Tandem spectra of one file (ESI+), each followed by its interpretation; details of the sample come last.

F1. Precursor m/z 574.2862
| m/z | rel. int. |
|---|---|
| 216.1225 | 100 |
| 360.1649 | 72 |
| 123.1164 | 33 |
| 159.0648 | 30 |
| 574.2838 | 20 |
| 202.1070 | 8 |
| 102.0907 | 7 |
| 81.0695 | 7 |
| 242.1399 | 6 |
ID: Tentative composition C27H44NO12+. (p = 0.78). It comes off at 576 s.
Annotated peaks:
- 81.0695: C6H9+
- 102.0907: C5H12NO+
- 123.1164: C9H15+
- 159.0648: C7H11O4+
- 202.1070: C9H16NO4+
- 216.1225: C10H18NO4+
- 360.1649: C16H26NO8+
- 574.2838: C27H44NO12+ precursor

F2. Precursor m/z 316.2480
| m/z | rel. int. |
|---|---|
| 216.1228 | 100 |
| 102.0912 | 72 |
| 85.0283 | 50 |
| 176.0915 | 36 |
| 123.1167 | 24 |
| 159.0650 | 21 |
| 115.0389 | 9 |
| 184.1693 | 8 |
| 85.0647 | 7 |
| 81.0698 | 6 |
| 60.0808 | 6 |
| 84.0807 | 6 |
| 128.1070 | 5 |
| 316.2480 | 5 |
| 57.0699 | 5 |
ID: CAR 10:0, C17H33NO4, [M+H]+; acylcarnitine by its class-specific fragments. It comes off at 577 s.
Annotated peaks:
- 57.0699: C4H9+
- 60.0808: C3H10N+
- 81.0698: C6H9+
- 84.0807: C5H10N+
- 85.0283: C4H5O2+
- 85.0647: C5H9O+
- 102.0912: C5H12NO+
- 115.0389: C5H7O3+
- 123.1167: C9H15+
- 128.1070: C7H14NO+
- 159.0650: C7H11O4+
- 176.0915: C7H14NO4+
- 184.1693: C11H22NO+
- 216.1228: C10H18NO4+
- 316.2480: C17H34NO4+ precursor

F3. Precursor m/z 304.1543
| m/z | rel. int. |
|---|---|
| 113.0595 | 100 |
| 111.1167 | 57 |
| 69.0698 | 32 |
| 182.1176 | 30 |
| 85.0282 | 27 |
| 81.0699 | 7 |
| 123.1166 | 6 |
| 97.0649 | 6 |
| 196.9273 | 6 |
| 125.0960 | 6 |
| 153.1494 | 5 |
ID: Composition C17H22NO4+; not identified further. (p = 0.98). It comes off at 577 s.
Annotated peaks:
- 69.0698: C5H9+
- 81.0699: C6H9+
- 85.0282: C4H5O2+
- 97.0649: C6H9O+
- 111.1167: C8H15+
- 113.0595: C6H9O2+
- 123.1166: C9H15+
- 125.0960: C8H13O+
- 182.1176: C10H16NO2+

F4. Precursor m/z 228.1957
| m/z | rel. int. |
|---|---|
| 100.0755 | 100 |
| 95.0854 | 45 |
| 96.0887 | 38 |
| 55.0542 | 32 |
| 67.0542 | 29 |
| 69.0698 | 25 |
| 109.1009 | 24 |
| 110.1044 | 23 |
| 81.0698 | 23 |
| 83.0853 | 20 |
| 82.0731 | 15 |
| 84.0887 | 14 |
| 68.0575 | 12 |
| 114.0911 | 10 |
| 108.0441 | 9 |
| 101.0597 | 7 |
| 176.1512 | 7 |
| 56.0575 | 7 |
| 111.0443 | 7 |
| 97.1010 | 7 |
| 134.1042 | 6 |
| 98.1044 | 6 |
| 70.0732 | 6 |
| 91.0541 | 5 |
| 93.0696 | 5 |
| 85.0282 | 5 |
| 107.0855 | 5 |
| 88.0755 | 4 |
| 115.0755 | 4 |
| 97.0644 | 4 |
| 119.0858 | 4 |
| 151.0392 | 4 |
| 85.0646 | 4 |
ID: Composition C13H26NO2+; not identified further. (p = 0.95). It comes off at 579 s.
Annotated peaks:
- 55.0542: C4H7+
- 67.0542: C5H7+
- 69.0698: C5H9+
- 81.0698: C6H9+
- 83.0853: C6H11+
- 85.0282: C4H5O2+
- 85.0646: C5H9O+
- 88.0755: C4H10NO+
- 91.0541: C7H7+
- 93.0696: C7H9+
- 95.0854: C7H11+
- 97.0644: C6H9O+
- 97.1010: C7H13+
- 100.0755: C5H10NO+
- 101.0597: C5H9O2+
- 107.0855: C8H11+
- 109.1009: C8H13+
- 111.0443: C6H7O2+
- 114.0911: C6H12NO+
- 115.0755: C6H11O2+
- 119.0858: C9H11+

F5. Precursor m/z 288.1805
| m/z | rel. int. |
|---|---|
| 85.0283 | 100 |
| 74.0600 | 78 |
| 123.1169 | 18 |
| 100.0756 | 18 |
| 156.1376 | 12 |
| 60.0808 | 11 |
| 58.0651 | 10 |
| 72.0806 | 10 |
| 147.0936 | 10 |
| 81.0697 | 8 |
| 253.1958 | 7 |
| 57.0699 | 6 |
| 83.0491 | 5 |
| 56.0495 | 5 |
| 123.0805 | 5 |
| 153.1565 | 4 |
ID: acylcarnitine; CAR 7:1;O; C14H25NO5; [M+H]+. It comes off at 579 s.
Annotated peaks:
- 56.0495: C3H6N+
- 57.0699: C4H9+
- 58.0651: C3H8N+
- 60.0808: C3H10N+
- 72.0806: C4H10N+
- 74.0600: C3H8NO+
- 81.0697: C6H9+
- 83.0491: C5H7O+
- 85.0283: C4H5O2+
- 100.0756: C5H10NO+
- 123.0805: C8H11O+
- 123.1169: C9H15+
- 156.1376: C9H18NO+

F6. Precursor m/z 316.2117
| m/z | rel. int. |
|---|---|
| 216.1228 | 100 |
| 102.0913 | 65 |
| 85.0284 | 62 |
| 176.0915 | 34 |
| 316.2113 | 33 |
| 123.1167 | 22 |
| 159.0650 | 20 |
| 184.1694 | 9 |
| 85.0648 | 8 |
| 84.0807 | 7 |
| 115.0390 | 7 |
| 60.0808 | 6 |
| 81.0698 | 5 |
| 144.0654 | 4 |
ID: Lipid: CAR 9:1;O (C16H29NO5, [M+H]+). The places of the oxygens and of any double bond are not determined. It comes off at 580 s.
Annotated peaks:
- 60.0808: C3H10N+
- 81.0698: C6H9+
- 84.0807: C5H10N+
- 85.0284: C4H5O2+
- 85.0648: C5H9O+
- 102.0913: C5H12NO+
- 115.0390: C5H7O3+
- 123.1167: C9H15+
- 144.0654: C6H10NO3+
- 159.0650: C7H11O4+
- 176.0915: C7H14NO4+
- 184.1694: C11H22NO+
- 216.1228: C10H18NO4+
- 316.2113: C16H30NO5+ precursor

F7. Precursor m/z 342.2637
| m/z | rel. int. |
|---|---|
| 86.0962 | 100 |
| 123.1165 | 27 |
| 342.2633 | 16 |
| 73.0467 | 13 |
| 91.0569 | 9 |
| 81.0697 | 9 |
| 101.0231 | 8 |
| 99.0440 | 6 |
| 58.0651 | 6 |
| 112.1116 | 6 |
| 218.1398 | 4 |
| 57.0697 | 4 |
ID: Composition C19H36NO4+; not identified further. (p = 0.99). It comes off at 581 s.
Annotated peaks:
- 57.0697: C4H9+
- 58.0651: C3H8N+
- 81.0697: C6H9+
- 86.0962: C5H12N+
- 99.0440: C5H7O2+
- 101.0231: C4H5O3+
- 112.1116: C7H14N+
- 123.1165: C9H15+
- 342.2633: C19H36NO4+ precursor

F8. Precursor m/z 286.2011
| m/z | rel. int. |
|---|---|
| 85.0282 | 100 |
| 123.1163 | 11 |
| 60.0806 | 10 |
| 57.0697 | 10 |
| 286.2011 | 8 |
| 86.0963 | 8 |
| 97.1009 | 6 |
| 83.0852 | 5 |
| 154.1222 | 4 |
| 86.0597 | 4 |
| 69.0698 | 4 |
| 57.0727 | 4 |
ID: [M+H]+ of CAR 8:1, C15H27NO4 (rule-based lipid annotation). It comes off at 582 s.
Annotated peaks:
- 57.0697: C4H9+
- 60.0806: C3H10N+
- 69.0698: C5H9+
- 83.0852: C6H11+
- 85.0282: C4H5O2+
- 86.0597: C4H8NO+
- 86.0963: C5H12N+
- 97.1009: C7H13+
- 123.1163: C9H15+
- 154.1222: C9H16NO+
- 286.2011: C15H28NO4+ precursor

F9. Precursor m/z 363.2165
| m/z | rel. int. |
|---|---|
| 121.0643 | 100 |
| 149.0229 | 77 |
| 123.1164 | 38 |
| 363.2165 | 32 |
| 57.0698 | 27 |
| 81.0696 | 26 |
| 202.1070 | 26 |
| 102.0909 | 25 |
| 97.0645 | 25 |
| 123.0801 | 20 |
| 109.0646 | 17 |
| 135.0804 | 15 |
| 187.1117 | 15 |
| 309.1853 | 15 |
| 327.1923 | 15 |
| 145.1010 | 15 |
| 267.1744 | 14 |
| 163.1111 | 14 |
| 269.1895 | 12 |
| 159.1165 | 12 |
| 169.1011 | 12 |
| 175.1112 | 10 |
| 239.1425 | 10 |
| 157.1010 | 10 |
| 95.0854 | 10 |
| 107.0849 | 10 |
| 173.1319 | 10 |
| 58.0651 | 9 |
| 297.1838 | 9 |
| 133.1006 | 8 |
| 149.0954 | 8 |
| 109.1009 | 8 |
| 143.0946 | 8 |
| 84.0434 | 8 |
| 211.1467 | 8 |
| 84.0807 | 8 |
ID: Hydrocortisone, CC12CCC(=O)C=C1CCC1C2C(O)CC2(C)C1CCC2(O)C(=O)CO or a close isomer (C21H30O5, [M+H]+). (p = 0.93). It comes off at 582 s.
Annotated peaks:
- 57.0698: C4H9+
- 81.0696: C6H9+
- 95.0854: C7H11+
- 97.0645: C6H9O+
- 107.0849: C8H11+
- 109.0646: C7H9O+
- 109.1009: C8H13+
- 121.0643: C8H9O+
- 123.0801: C8H11O+
- 123.1164: C9H15+
- 133.1006: C10H13+
- 135.0804: C9H11O+
- 145.1010: C11H13+
- 149.0229: C8H5O3+
- 149.0954: C10H13O+
- 157.1010: C12H13+
- 159.1165: C12H15+
- 163.1111: C11H15O+
- 169.1011: C13H13+
- 173.1319: C13H17+
- 175.1112: C12H15O+
- 187.1117: C13H15O+
- 211.1467: C16H19+
- 267.1744: C19H23O+ (loss of C2H8O4)
- 269.1895: C19H25O+ (loss of C2H6O4)
- 297.1838: C20H25O2+ (loss of CH6O3)
- 363.2165: C21H31O5+ precursor
Chance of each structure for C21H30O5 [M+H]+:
- Hydrocortisone, CC12CCC(=O)C=C1CCC1C2C(O)CC2(C)C1CCC2(O)C(=O)CO: 45%
- 18-hydroxycorticosterone, CC12CCC(=O)C=C1CCC1C2C(O)CC2(CO)C(C(=O)CO)CCC12: 12%
- CC12CCC(=O)C=C1CCC1C2C(OCC(=O)O)CC2(C)C(O)CCC12: 7%
- CC12CCC(=O)C=C1CCC1C2C(O)(O)CC2(C)C(C(=O)CO)CCC12: 6%
- CC12CCC(=O)C=C1CCC1C2C(O)CC2(C)C(C(O)C(=O)O)CCC12: 4%
- other: 26%

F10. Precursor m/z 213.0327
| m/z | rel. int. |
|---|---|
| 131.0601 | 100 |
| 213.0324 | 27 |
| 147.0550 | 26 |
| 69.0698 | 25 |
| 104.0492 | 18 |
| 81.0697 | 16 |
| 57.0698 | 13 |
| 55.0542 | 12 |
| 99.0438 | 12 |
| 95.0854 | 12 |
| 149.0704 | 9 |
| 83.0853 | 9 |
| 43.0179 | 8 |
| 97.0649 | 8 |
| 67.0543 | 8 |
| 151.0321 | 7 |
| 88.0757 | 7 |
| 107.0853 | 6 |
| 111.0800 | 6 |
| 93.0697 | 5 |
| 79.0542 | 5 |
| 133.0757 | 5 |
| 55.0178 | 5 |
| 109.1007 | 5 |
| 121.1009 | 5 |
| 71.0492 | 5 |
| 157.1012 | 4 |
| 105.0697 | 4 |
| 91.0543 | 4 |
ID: Likely formula C8H8N2O3S ([M+H]+, ion C8H9N2O3S+). (p = 0.99). It comes off at 586 s.
Annotated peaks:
- 43.0179: C2H3O+
- 55.0178: C3H3O+
- 55.0542: C4H7+
- 67.0543: C5H7+
- 69.0698: C5H9+
- 71.0492: C4H7O+
- 79.0542: C6H7+
- 81.0697: C6H9+
- 91.0543: C7H7+
- 93.0697: C7H9+
- 97.0649: C6H9O+
- 99.0438: C5H7O2+
- 104.0492: C7H6N+
- 105.0697: C8H9+
- 131.0601: C8H7N2+ (loss of H2O3S)
- 133.0757: C8H9N2+ (loss of SO3)
- 147.0550: C8H7N2O+ (loss of H2O2S)
- 149.0704: C8H9N2O+ (loss of O2S)
- 151.0321: C7H7N2S+ (loss of CH2O3)
- 213.0324: C8H9N2O3S+ precursor
Chance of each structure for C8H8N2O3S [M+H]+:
- 6-methyl-1H-benzimidazole-2-sulfonic acid, Cc1ccc2nc(S(=O)(=O)O)[nH]c2c1: 11%
- 4-methyl-1H-benzimidazole-2-sulfonic acid, Cc1cccc2[nH]c(S(=O)(=O)O)nc12: 5%
- other: 84%

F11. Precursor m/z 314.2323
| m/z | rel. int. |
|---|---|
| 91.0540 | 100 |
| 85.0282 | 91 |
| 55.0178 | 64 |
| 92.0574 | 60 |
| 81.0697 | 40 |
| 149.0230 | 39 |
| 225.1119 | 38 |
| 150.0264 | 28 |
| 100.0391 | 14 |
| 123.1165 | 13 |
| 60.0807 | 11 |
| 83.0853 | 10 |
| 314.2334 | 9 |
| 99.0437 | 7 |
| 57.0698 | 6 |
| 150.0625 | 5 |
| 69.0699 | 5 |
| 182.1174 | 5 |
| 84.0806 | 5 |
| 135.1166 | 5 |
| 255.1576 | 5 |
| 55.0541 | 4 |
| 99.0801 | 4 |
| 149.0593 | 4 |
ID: acylcarnitine; CAR 10:1; C17H31NO4; [M+H]+. The chain is known only by its carbons and double bonds. It comes off at 591 s.
Annotated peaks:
- 55.0178: C3H3O+
- 55.0541: C4H7+
- 57.0698: C4H9+
- 60.0807: C3H10N+
- 69.0699: C5H9+
- 81.0697: C6H9+
- 83.0853: C6H11+
- 84.0806: C5H10N+
- 85.0282: C4H5O2+
- 91.0540: C7H7+
- 99.0437: C5H7O2+
- 99.0801: C6H11O+
- 100.0391: C4H6NO2+
- 123.1165: C9H15+
- 135.1166: C10H15+
- 149.0593: C9H9O2+
- 182.1174: C10H16NO2+
- 255.1576: C14H23O4+ (loss of C3H9N)
- 314.2334: C17H32NO4+ precursor

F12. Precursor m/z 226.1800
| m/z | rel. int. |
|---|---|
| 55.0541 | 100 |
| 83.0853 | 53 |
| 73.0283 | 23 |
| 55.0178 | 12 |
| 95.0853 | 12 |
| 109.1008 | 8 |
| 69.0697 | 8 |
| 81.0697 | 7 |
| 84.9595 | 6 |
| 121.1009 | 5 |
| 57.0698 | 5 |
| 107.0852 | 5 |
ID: Likely formula C13H20O2 ([M+NH4]+, ion C13H24NO2+). (p = 0.82). It comes off at 599 s.
Annotated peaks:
- 55.0178: C3H3O+
- 55.0541: C4H7+
- 57.0698: C4H9+
- 69.0697: C5H9+
- 73.0283: C3H5O2+
- 81.0697: C6H9+
- 83.0853: C6H11+
- 95.0853: C7H11+
- 107.0852: C8H11+
- 109.1008: C8H13+
- 121.1009: C9H13+

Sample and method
Organism or sample type: Homo sapiens
MS platform: Orbitrap Eclipse
Material: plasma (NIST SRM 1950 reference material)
Title: Maximizing MS/MS Acquisition for Lipidomics Using Capillary Separation and Orbitrap Tribrid Mass Spectrometer
Tags: lipidomics, nanoLC, tribrid instrument
